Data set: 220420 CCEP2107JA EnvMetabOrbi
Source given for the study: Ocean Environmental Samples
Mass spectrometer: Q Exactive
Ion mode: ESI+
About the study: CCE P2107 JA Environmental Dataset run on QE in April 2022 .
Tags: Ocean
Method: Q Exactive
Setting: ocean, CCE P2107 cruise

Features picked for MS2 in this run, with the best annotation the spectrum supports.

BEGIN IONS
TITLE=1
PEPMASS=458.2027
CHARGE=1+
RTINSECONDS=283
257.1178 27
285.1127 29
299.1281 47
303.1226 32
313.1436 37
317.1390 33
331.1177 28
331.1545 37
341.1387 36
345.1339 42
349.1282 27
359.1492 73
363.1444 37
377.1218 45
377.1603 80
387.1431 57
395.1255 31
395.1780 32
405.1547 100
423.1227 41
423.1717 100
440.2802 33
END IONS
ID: Ion formula C21H32NO10+; adduct and structure open. (p = 0.99)

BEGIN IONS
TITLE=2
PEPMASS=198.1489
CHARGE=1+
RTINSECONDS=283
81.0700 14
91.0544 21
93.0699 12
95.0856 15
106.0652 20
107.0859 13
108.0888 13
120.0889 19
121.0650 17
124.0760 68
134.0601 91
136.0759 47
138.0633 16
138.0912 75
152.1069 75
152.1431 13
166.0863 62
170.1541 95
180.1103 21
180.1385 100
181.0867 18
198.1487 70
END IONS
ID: Fragments: 180.1385 C11H18NO+, 170.1541 C10H20NO+, 138.0912 C8H12NO+. Ion formula C11H20NO2+; adduct and structure open. (p = 0.97)

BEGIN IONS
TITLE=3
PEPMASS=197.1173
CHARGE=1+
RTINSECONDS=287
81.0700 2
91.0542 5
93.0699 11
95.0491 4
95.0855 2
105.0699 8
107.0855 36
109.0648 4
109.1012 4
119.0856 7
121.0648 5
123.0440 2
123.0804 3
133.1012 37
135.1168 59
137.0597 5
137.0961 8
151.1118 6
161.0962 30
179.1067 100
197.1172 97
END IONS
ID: Assigned ions: 179.1067 C11H15O2+, 161.0962 C11H13O+, 137.0961 C9H13O+, 135.1168 C10H15+, 107.0855 C8H11+, 93.0699 C7H9+. C11H16O3, seen as [M+H]+. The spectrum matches Loliolide, CC1(C)CC(O)CC2(C)OC(=O)C=C12 (MSI level 2). (Organoheterocyclic compounds > Benzofurans)

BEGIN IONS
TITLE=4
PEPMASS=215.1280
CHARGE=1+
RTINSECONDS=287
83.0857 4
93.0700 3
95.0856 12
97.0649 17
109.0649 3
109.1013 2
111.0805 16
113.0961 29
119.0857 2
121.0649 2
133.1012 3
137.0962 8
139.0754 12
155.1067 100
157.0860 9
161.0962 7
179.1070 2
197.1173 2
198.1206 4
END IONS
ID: Ion formula C11H19O4+; adduct and structure open. Class: Keto acids and derivatives. (p = 1.00)

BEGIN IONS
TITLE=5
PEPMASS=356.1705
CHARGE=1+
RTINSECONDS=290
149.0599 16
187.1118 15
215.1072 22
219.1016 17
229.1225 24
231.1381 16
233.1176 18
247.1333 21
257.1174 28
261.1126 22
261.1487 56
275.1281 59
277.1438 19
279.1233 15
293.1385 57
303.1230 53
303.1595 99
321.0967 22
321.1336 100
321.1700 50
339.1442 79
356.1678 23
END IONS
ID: Assigned ions: 339.1442 C17H23O7+, 321.1336 C17H21O6+, 275.1281 C16H19O4+. Likely formula C17H22O7 ([M+NH4]+, ion C17H26NO7+). (p = 0.97)

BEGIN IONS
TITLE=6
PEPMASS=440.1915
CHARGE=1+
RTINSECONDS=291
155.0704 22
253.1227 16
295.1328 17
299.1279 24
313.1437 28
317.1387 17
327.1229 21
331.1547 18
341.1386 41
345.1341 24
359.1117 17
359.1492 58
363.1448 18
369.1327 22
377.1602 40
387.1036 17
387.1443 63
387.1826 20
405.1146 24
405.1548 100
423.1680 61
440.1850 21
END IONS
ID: Fragments: 405.1548 C21H25O8+, 387.1443 C21H23O7+, 359.1492 C20H23O6+. Likely formula C21H26O9 ([M+NH4]+, ion C21H30NO9+). (p = 0.96)

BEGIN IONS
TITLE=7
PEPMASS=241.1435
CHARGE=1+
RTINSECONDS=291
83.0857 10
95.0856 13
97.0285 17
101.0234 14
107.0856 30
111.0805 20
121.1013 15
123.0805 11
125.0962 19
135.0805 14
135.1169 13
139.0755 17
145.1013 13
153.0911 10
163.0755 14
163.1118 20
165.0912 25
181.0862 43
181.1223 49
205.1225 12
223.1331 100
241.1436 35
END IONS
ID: Main product ions: 223.1331 C13H19O3+, 181.1223 C11H17O2+. Likely formula C13H20O4 ([M+H]+, ion C13H21O4+). (p = 0.95)

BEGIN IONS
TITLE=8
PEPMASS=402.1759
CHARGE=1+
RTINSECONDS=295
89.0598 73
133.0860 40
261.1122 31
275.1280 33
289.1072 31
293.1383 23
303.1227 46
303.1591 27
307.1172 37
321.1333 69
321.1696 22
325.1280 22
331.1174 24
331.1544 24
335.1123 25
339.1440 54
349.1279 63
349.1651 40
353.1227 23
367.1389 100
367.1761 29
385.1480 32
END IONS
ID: Assigned ions: 367.1389 C18H23O8+, 321.1333 C17H21O6+, 89.0598 C4H9O2+. Likely formula C18H24O9 ([M+NH4]+, ion C18H28NO9+). (p = 0.98)

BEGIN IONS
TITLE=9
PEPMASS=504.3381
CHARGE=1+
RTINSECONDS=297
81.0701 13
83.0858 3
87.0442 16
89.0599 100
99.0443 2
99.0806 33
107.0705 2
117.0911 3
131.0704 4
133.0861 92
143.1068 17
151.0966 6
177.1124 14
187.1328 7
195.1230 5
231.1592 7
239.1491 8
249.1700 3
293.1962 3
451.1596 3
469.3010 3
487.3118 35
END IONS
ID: Assigned ions: 487.3118 C22H47O11+, 99.0806 C6H11O+, 89.0599 C4H9O2+. Likely formula C22H46O11 ([M+NH4]+, ion C22H50NO11+). (p = 1.00)

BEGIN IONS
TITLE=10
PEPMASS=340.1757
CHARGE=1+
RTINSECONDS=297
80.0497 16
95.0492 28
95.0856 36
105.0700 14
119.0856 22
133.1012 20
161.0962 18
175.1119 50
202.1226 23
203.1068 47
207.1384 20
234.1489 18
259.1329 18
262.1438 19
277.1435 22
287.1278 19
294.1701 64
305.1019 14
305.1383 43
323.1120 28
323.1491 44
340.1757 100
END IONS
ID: Ion formula C17H26NO6+; adduct and structure open. (p = 1.00)

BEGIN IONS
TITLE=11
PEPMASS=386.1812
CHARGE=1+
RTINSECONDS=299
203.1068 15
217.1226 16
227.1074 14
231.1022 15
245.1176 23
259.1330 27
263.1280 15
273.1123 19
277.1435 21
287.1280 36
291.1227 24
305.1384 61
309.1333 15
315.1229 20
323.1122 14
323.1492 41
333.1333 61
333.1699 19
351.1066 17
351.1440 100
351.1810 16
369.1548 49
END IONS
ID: Fragments: 351.1440 C18H23O7+, 305.1384 C17H21O5+. Likely formula C18H24O8 ([M+NH4]+, ion C18H28NO8+). (p = 0.99)

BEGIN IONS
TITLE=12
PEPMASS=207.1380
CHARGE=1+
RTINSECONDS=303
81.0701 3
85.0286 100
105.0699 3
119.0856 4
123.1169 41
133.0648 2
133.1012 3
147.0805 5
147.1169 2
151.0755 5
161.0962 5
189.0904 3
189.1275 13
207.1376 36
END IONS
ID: Fragment formulas: 189.1275 C13H17O+, 147.0805 C10H11O+, 123.1169 C9H15+, 85.0286 C4H5O2+. Ion formula C13H19O2+; adduct and structure open. (p = 1.00)
